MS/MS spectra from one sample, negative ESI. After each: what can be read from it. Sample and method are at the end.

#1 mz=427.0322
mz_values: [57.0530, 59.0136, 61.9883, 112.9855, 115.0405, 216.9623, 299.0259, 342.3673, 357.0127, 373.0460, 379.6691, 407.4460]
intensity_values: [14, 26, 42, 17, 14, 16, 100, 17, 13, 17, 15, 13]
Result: Not annotated. RT 0.7 min. Collision energy 30.

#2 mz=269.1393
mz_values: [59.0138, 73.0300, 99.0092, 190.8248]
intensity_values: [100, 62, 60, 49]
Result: Assigned ions: 99.0092 C4H3O3-, 73.0300 C3H5O2-, 59.0138 C2H3O2-. Composition C14H21O5-; not identified further. RT 0.7 min. Collision energy 30.

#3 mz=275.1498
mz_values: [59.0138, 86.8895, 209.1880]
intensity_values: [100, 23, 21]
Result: Composition C13H23O6-; not identified further. RT 0.7 min. Collision energy 30.

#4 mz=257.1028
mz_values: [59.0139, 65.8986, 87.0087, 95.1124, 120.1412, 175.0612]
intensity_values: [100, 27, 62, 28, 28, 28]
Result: Fragments: 175.0612 C7H11O5-, 87.0087 C3H3O3-, 59.0139 C2H3O2-. Composition C12H17O6-; not identified further. RT 0.7 min. Collision energy 30.

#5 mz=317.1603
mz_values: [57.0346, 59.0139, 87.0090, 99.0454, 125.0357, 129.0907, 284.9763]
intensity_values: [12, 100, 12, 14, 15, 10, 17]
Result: Peaks explained: 99.0454 C5H7O2-, 87.0090 C3H3O3-, 59.0139 C2H3O2-, 57.0346 C3H5O-. Composition C15H25O7-; not identified further. RT 0.7 min. Collision energy 30.

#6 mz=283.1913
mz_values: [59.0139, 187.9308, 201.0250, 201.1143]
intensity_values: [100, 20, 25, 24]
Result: Composition C16H27O4-; not identified further. RT 0.7 min. Collision energy 30.

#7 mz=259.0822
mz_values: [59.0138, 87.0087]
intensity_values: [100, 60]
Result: Main product ions: 87.0087 C3H3O3-, 59.0138 C2H3O2-. Composition C11H15O7-; not identified further. RT 0.7 min. Collision energy 30.

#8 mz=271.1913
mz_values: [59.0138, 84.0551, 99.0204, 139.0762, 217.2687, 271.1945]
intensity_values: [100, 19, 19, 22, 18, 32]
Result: Assigned ions: 139.0762 C8H11O2-, 59.0138 C2H3O2-. Composition C15H27O4-; not identified further. RT 0.7 min. Collision energy 30.

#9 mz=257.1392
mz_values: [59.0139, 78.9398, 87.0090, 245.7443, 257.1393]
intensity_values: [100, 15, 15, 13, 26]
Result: Composition C13H21O5-; not identified further. RT 0.8 min. Collision energy 30.

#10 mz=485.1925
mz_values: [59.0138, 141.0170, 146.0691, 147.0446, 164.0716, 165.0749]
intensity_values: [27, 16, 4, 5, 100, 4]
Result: Unassigned. RT 0.8 min. Collision energy 30.

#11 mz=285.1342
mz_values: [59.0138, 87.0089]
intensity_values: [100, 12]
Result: Fragment formulas: 87.0089 C3H3O3-, 59.0138 C2H3O2-. Composition C14H21O6-; not identified further. RT 0.8 min. Collision energy 30.

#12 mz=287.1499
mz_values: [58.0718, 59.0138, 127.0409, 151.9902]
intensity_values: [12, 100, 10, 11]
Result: Composition C14H23O6-; not identified further. RT 0.8 min. Collision energy 30.

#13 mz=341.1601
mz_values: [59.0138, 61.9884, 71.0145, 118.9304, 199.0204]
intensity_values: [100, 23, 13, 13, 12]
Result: Fragment formulas: 71.0145 C3H3O2-, 59.0138 C2H3O2-. Composition C17H25O7-; not identified further. RT 0.8 min. Collision energy 30.

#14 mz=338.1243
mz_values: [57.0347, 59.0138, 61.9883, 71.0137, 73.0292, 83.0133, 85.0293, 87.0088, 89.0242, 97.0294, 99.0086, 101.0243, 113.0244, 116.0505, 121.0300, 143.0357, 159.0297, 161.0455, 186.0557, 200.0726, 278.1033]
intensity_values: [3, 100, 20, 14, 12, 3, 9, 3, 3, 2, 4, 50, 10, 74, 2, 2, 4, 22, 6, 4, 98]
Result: Composition C16H20NO7-; not identified further. RT 0.8 min. Collision energy 30.

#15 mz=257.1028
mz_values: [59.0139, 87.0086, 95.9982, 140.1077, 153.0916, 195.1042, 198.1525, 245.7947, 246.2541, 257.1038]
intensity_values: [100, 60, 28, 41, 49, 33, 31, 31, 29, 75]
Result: Composition C12H17O6-; not identified further. RT 0.8 min. Collision energy 30.

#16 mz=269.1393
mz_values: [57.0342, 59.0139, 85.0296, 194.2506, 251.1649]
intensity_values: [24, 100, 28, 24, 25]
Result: Assigned ions: 85.0296 C4H5O2-, 59.0139 C2H3O2-, 57.0342 C3H5O-. Composition C14H21O5-; not identified further. RT 0.8 min. Collision energy 30.

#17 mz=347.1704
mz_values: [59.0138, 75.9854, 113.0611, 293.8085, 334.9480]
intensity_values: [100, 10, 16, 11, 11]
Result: Fragments: 113.0611 C6H9O2-, 59.0138 C2H3O2-. Composition C16H27O8-; not identified further. RT 0.8 min. Collision energy 30.

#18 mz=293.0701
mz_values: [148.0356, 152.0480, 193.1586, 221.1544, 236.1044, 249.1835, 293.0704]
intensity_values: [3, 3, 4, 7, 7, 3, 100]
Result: Unknown. RT 0.9 min. Collision energy 30.

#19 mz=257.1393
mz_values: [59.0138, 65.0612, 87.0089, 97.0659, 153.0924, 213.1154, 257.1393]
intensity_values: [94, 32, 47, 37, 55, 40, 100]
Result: Composition C13H21O5-; not identified further. RT 0.9 min. Collision energy 30.

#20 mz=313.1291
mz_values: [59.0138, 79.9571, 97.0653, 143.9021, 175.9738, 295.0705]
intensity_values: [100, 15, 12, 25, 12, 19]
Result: Composition C15H21O7-; not identified further. Another ion of the same compound would help confirm this. RT 0.9 min. Collision energy 30.

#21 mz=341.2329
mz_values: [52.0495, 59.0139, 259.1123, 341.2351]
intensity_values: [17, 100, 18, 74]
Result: Composition C19H33O5-; not identified further. RT 0.9 min. Collision energy 30.

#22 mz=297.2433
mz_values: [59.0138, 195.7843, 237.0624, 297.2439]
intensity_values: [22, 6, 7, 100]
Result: Composition C18H33O3-; not identified further. RT 0.9 min. Collision energy 30.

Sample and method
Mass spectrometer: Thermo Orbitrap ID-X Tribrid
Preparation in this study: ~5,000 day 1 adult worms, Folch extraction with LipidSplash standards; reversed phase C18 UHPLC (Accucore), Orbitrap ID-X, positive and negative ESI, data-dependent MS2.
Run type: pooled QC
Method: negative mode lipidomics, C18
This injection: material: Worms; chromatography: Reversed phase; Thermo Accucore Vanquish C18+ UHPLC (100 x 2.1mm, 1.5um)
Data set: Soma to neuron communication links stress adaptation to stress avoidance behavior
